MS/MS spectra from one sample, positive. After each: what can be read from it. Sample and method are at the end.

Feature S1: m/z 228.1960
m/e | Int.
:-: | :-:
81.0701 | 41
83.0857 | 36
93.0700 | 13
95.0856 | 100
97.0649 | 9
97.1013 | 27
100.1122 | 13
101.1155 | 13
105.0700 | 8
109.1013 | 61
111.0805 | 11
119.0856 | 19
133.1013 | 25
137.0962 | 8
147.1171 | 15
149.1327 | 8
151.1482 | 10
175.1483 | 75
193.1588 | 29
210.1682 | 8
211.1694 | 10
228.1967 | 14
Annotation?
Ion formula C13H26NO2+; adduct and structure open. Class: Fatty Acyls. (p = 1.00). RT 610 s.
Peaks:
- 81.0701 = C6H9+ (loss of C7H17NO2)
- 83.0857 = C6H11+ (loss of C7H15NO2)
- 93.0700 = C7H9+ (loss of C6H17NO2)
- 95.0856 = C7H11+ (loss of C6H15NO2)
- 97.0649 = C6H9O+ (loss of C7H17NO)
- 97.1013 = C7H13+ (loss of C6H13NO2)
- 100.1122 = C6H14N+ (loss of C7H12O2)
- 105.0700 = C8H9+ (loss of C5H17NO2)
- 109.1013 = C8H13+ (loss of C5H13NO2)
- 111.0805 = C7H11O+ (loss of C6H15NO)
- 119.0856 = C9H11+ (loss of C4H15NO2)
- 147.1171 = C11H15+ (loss of C2H11NO2)
- 149.1327 = C11H17+ (loss of C2H9NO2)
- 151.1482 = C11H19+ (loss of C2H7NO2)
- 175.1483 = C13H19+ (loss of 2 H2O + NH3)
- 193.1588 = C13H21O+ (loss of H2O + NH3)
- 211.1694 = C13H23O2+ (loss of NH3)
- 228.1967 = C13H26NO2+ precursor

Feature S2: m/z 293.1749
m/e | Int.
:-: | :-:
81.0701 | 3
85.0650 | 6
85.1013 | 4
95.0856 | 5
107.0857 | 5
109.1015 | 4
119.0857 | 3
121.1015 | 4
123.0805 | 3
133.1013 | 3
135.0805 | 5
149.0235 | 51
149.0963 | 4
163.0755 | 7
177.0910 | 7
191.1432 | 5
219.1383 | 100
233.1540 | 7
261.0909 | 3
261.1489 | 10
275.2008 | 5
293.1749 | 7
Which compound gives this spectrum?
Ion formula C17H25O4+; adduct and structure open. (p = 1.00). RT 613 s.
Peaks:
- 85.0650 = C5H9O+
- 95.0856 = C7H11+ (loss of C10H14O4)
- 107.0857 = C8H11+ (loss of C9H14O4)
- 109.1015 = C8H13+ (loss of C9H12O4)
- 135.0805 = C9H11O+ (loss of C8H14O3)
- 149.0235 = C8H5O3+ (loss of C9H20O)
- 149.0963 = C10H13O+ (loss of C7H12O3)
- 163.0755 = C10H11O2+ (loss of C7H14O2)
- 177.0910 = C11H13O2+ (loss of C6H12O2)
- 191.1432 = C13H19O+ (loss of C4H6O3)
- 219.1383 = C14H19O2+ (loss of C3H6O2)
- 233.1540 = C15H21O2+ (loss of C2H4O2)
- 261.1489 = C16H21O3+ (loss of CH4O)
- 293.1749 = C17H25O4+ precursor

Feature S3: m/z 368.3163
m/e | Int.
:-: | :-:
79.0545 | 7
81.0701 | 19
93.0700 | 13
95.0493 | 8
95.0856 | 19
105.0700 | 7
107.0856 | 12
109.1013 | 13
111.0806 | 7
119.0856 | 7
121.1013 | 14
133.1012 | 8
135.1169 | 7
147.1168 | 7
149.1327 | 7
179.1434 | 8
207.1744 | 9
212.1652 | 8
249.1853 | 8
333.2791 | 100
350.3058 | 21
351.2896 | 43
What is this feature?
Ion formula C22H42NO3+; adduct and structure open. (p = 1.00). RT 606 s.
Peaks:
- 79.0545 = C6H7+
- 81.0701 = C6H9+
- 93.0700 = C7H9+
- 95.0493 = C6H7O+
- 95.0856 = C7H11+
- 105.0700 = C8H9+
- 107.0856 = C8H11+
- 109.1013 = C8H13+
- 111.0806 = C7H11O+
- 119.0856 = C9H11+
- 135.1169 = C10H15+
- 147.1168 = C11H15+
- 149.1327 = C11H17+
- 179.1434 = C12H19O+ (loss of C10H23NO2)
- 207.1744 = C14H23O+ (loss of C8H19NO2)
- 212.1652 = C12H22NO2+ (loss of C10H20O)
- 333.2791 = C22H37O2+ (loss of H2O + NH3)
- 350.3058 = C22H40NO2+ (loss of H2O)
- 351.2896 = C22H39O3+ (loss of NH3)

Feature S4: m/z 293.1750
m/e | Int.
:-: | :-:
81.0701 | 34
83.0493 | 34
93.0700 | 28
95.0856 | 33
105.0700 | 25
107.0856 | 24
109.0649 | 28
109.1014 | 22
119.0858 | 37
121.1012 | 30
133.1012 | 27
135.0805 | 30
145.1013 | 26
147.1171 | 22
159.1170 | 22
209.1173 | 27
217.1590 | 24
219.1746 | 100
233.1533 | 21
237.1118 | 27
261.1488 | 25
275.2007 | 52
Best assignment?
Ion formula C17H25O4+; adduct and structure open. (p = 0.98). RT 603 s.
Peaks:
- 81.0701 = C6H9+
- 83.0493 = C5H7O+
- 93.0700 = C7H9+
- 95.0856 = C7H11+ (loss of C10H14O4)
- 105.0700 = C8H9+ (loss of C9H16O4)
- 107.0856 = C8H11+ (loss of C9H14O4)
- 109.0649 = C7H9O+ (loss of C10H16O3)
- 109.1014 = C8H13+ (loss of C9H12O4)
- 119.0858 = C9H11+ (loss of C8H14O4)
- 135.0805 = C9H11O+ (loss of C8H14O3)
- 147.1171 = C11H15+ (loss of C6H10O4)
- 159.1170 = C12H15+ (loss of C5H10O4)
- 209.1173 = C12H17O3+ (loss of C5H8O)
- 217.1590 = C15H21O+ (loss of C2H4O3)
- 219.1746 = C15H23O+ (loss of C2H2O3)
- 233.1533 = C15H21O2+ (loss of C2H4O2)
- 237.1118 = C13H17O4+ (loss of C4H8)
- 261.1488 = C16H21O3+ (loss of CH4O)

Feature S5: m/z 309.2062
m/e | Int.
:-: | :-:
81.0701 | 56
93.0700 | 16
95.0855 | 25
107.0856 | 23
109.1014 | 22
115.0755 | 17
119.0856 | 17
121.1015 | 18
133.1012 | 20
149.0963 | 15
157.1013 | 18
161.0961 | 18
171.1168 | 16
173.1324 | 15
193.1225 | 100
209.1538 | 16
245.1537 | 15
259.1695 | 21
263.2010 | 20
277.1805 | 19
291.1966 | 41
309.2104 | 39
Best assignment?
Ion formula C18H29O4+; adduct and structure open. (p = 0.99). RT 604 s.
Peaks:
- 81.0701 = C6H9+
- 93.0700 = C7H9+
- 95.0855 = C7H11+
- 107.0856 = C8H11+
- 109.1014 = C8H13+
- 115.0755 = C6H11O2+ (loss of C12H18O2)
- 119.0856 = C9H11+ (loss of C9H18O4)
- 149.0963 = C10H13O+ (loss of C8H16O3)
- 157.1013 = C12H13+ (loss of C6H16O4)
- 161.0961 = C11H13O+ (loss of C7H16O3)
- 173.1324 = C13H17+ (loss of C5H12O4)
- 193.1225 = C12H17O2+ (loss of C6H12O2)
- 209.1538 = C13H21O2+ (loss of C5H8O2)
- 245.1537 = C16H21O2+ (loss of C2H8O2)
- 259.1695 = C17H23O2+ (loss of CH6O2)
- 263.2010 = C17H27O2+ (loss of CH2O2)
- 277.1805 = C17H25O3+ (loss of CH4O)
- 291.1966 = C18H27O3+ (loss of H2O)

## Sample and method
Source given for the study: Ocean Environmental Samples
MS platform: Q Exactive
Method: Q Exactive
Title: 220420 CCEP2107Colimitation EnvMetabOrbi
